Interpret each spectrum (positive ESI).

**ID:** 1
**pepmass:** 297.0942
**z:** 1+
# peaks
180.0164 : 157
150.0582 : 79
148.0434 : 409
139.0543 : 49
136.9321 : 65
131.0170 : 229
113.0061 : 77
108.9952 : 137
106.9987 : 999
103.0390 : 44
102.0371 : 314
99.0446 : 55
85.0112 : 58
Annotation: [M+H]+ of C10H20N2O4S2. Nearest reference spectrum Penicillamine disulfide, CC(C)(SSC(C)(C)C(N)C(=O)O)C(N)C(=O)O; the fit is partial, so an isomer is as likely. RT = 0.3 min.
Annotated peaks: 150.0582: C5H12NO2S+; 148.0434: C5H10NO2S+; 131.0170: C5H7O2S+; 113.0061: C5H5OS+; 106.9987: C3H7S2+; 102.0371: C4H8NS+

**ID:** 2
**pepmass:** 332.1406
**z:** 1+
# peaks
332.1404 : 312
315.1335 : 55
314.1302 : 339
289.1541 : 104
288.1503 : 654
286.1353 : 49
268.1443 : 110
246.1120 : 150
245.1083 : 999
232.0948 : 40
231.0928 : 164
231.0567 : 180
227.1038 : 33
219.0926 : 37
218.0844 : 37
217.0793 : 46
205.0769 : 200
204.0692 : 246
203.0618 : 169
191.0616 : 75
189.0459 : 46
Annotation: C17H19FN3O3+; most likely C17H18FN3O3 as [M+H]+. No structure assigned. Class: Quinolines and derivatives. (p = 1.00). RT = 3.0 min.
Annotated peaks: 332.1404: C17H19FN3O3+ (precursor); 314.1302: C17H17FN3O2+; 288.1503: C16H19FN3O+; 286.1353: C16H17FN3O+; 268.1443: C16H18N3O+; 231.0567: C12H8FN2O2+; 191.0616: C10H8FN2O+; 189.0459: C10H6FN2O+

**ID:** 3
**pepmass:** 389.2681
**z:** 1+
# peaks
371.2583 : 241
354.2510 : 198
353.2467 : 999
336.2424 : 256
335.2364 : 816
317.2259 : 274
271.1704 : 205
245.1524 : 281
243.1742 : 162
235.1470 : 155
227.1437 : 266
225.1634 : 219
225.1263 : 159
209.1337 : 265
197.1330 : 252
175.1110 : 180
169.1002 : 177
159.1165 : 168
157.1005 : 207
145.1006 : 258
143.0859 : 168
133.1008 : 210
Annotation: Putatively 3alpha,6beta,7beta,12alpha-Tetrahydroxy-5beta-cholan-24-oic Acid (C24H40O6, [M+H-2H2O]+): CC(CCC(=O)O)C1CCC2C3C(O)C(O)C4CC(O)CCC4(C)C3CC(O)C12C Could also be 1beta-Hydroxycholic acid (CC(CCC(=O)O)C1CCC2C3C(O)CC4CC(O)CC(O)C4(C)C3CC(O)C12C). RT = 4.9 min.
Annotated peaks: 371.2583: C24H35O3+; 335.2364: C24H31O+; 317.2259: C24H29+; 271.1704: C18H23O2+; 227.1437: C16H19O+; 225.1634: C17H21+; 209.1337: C16H17+; 197.1330: C15H17+; 159.1165: C12H15+; 143.0859: C11H11+

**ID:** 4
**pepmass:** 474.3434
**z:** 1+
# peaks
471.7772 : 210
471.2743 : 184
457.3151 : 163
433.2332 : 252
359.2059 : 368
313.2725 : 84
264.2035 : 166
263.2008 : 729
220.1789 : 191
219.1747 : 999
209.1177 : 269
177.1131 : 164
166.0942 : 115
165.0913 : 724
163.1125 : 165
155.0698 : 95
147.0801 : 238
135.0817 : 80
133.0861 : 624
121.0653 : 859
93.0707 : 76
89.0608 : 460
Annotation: C25H48NO7+; most likely C25H44O7 as [M+NH4]+. No structure assigned. (p = 0.95). RT = 6.4 min.
Annotated peaks: 457.3151: C25H45O7+; 359.2059: C18H31O7+; 219.1747: C15H23O+; 209.1177: C12H17O3+; 165.0913: C10H13O2+; 163.1125: C11H15O+; 147.0801: C10H11O+; 135.0817: C9H11O+; 121.0653: C8H9O+; 93.0707: C7H9+

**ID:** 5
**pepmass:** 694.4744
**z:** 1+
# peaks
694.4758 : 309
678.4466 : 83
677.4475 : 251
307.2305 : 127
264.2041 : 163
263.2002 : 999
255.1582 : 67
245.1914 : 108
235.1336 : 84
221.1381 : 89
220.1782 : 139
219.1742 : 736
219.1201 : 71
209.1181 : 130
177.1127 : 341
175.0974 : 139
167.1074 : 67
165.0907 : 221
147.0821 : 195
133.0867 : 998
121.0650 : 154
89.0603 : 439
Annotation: C35H68NO12+; most likely C35H64O12 as [M+NH4]+. No structure assigned. (p = 0.97). RT = 6.5 min.
Annotated peaks: 694.4758: C35H68NO12+ (precursor); 678.4466: C34H64NO12+; 677.4475: C35H65O12+; 307.2305: C22H29N+•; 263.2002: C17H27O2+; 245.1914: C17H25O+; 235.1336: C14H19O3+; 221.1381: C10H21O5+; 219.1742: C15H23O+; 209.1181: C12H17O3+; 175.0974: C8H15O4+; 167.1074: C10H15O2+; 165.0907: C10H13O2+; 121.0650: C8H9O+; 89.0603: C4H9O2+

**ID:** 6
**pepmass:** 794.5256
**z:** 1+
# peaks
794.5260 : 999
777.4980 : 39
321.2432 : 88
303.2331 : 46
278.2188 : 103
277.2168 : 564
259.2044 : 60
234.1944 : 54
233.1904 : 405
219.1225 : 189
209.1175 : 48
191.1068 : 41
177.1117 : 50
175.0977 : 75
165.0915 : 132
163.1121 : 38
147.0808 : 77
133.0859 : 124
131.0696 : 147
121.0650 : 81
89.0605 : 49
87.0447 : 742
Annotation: C40H76NO14+; most likely C40H72O14 as [M+NH4]+. No structure assigned. (p = 0.95). RT = 7.1 min.
Candidates for C40H72O14 [M+NH4]+, with the chance of each: CCCCCCCCc1ccc(OCCOCCOCCOCCOCCOCCOCCOCCOCCOCCOCCOCCOC(C)=O)cc1 0.28; CC(=O)OCCOCCOCCOCCOCCOCCOCCOCCOCCOCCOCCOCCOc1ccc(C(C)(C)CC(C)(C)C)cc1 (in silico) 0.08; not listed 0.64
Annotated peaks: 794.5260: C40H76NO14+ (precursor); 777.4980: C40H73O14+; 321.2432: C20H33O3+; 303.2331: C20H31O2+; 277.2168: C18H29O2+; 233.1904: C16H25O+; 219.1225: C10H19O5+; 209.1175: C12H17O3+; 191.1068: C12H15O2+; 175.0977: C8H15O4+; 165.0915: C10H13O2+; 163.1121: C11H15O+; 147.0808: C10H11O+; 121.0650: C8H9O+; 89.0605: C4H9O2+; 87.0447: C4H7O2+

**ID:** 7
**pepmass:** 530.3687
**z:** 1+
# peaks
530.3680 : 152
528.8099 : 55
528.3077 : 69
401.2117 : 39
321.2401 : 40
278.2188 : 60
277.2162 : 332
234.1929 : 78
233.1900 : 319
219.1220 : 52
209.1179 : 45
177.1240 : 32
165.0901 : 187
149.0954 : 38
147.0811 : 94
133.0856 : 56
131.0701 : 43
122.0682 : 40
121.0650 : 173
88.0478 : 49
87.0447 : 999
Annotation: C28H52NO8+; most likely C28H48O8 as [M+NH4]+. No structure assigned. (p = 0.97). RT = 7.2 min.
Candidates for C28H48O8 [M+NH4]+, with the chance of each: CCCCCCCCc1ccc(OCCOCCOCCOCCOCCOCCOC(C)=O)cc1 0.27; not listed 0.73
Annotated peaks: 530.3680: C28H52NO8+ (precursor); 277.2162: C18H29O2+; 233.1900: C16H25O+; 209.1179: C12H17O3+; 147.0811: C10H11O+; 131.0701: C6H11O3+; 121.0650: C8H9O+; 87.0447: C4H7O2+

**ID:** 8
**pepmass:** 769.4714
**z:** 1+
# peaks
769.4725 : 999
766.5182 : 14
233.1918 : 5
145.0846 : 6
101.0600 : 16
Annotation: C39H70NaO13+; most likely C39H70O13 as [M+Na]+. No structure assigned. Another ion of the same compound would help confirm this. (p = 0.92). RT = 7.4 min.
Annotated peaks: 769.4725: C39H70NaO13+ (precursor); 233.1918: C16H25O+; 101.0600: C5H9O2+

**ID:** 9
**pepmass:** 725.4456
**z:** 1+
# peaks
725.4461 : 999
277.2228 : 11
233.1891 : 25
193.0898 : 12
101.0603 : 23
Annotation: C37H66NaO12+; most likely C37H66O12 as [M+Na]+. No structure assigned. Another ion of the same compound would help confirm this. (p = 0.92). RT = 7.4 min.
Annotated peaks: 725.4461: C37H66NaO12+ (precursor); 233.1891: C14H26NaO+; 101.0603: C5H9O2+

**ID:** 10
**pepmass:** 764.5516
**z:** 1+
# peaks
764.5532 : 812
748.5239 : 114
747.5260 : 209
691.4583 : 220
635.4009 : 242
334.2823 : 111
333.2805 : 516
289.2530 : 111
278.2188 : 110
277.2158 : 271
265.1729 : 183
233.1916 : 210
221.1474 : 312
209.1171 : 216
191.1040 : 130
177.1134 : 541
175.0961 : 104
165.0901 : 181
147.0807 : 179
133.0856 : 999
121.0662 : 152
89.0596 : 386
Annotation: C40H78NO12+; most likely C40H74O12 as [M+NH4]+. No structure assigned. Class: Benzene and substituted derivatives. (p = 0.92). RT = 7.7 min.
Annotated peaks: 764.5532: C40H78NO12+ (precursor); 748.5239: C39H74NO12+; 747.5260: C40H75O12+; 635.4009: C32H59O12+; 333.2805: C22H37O2+; 289.2530: C20H33O+; 277.2158: C18H29O2+; 233.1916: C16H25O+; 209.1171: C12H17O3+; 147.0807: C10H11O+; 121.0662: C8H9O+; 89.0596: C4H9O2+

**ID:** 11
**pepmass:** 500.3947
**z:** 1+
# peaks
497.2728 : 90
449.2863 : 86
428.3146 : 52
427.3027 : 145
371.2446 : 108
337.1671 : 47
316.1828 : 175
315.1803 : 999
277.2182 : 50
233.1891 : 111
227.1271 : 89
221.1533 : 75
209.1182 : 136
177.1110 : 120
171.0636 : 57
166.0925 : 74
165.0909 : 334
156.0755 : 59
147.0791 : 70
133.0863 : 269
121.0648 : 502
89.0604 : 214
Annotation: C28H54NO6+; most likely C28H50O6 as [M+NH4]+. No structure assigned. (p = 0.98). RT = 7.8 min.
Candidates for C28H50O6 [M+NH4]+, with the chance of each: CC(C)(C)CC(C)(C)c1ccc(OCCOCCOCCOCCOCCOC(C)(C)C)cc1 (in silico) 0.19; not listed 0.81
Annotated peaks: 371.2446: C20H35O6+; 315.1803: C16H27O6+; 221.1533: C14H21O2+; 209.1182: C12H17O3+; 165.0909: C10H13O2+; 121.0648: C8H9O+

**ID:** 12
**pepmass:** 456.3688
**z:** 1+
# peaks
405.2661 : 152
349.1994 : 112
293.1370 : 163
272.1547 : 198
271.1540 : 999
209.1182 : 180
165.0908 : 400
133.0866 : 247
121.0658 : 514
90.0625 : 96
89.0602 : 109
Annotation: C26H50NO5+; most likely C26H46O5 as [M+NH4]+. No structure assigned. (p = 0.97). RT = 7.8 min.
Candidates for C26H46O5 [M+NH4]+, with the chance of each: CC(C)(C)CC(C)(C)c1ccc(OCCOCCOCCOCCOC(C)(C)C)cc1 (in silico) 0.13; not listed 0.87
Annotated peaks: 271.1540: C14H23O5+; 209.1182: C12H17O3+; 165.0908: C10H13O2+; 121.0658: C8H9O+

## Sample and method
Species: Homo sapiens
Instrument: maXis
Preparation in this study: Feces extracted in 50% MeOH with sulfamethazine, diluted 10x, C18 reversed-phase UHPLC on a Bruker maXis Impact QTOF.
Sample: material: feces; clinical group: HIV infection with opioid and methamphetamine addiction; extract: 50% methanol; treatment: with buffer; method: C18 RP-UHPLC, Bruker maXis Impact
Dataset: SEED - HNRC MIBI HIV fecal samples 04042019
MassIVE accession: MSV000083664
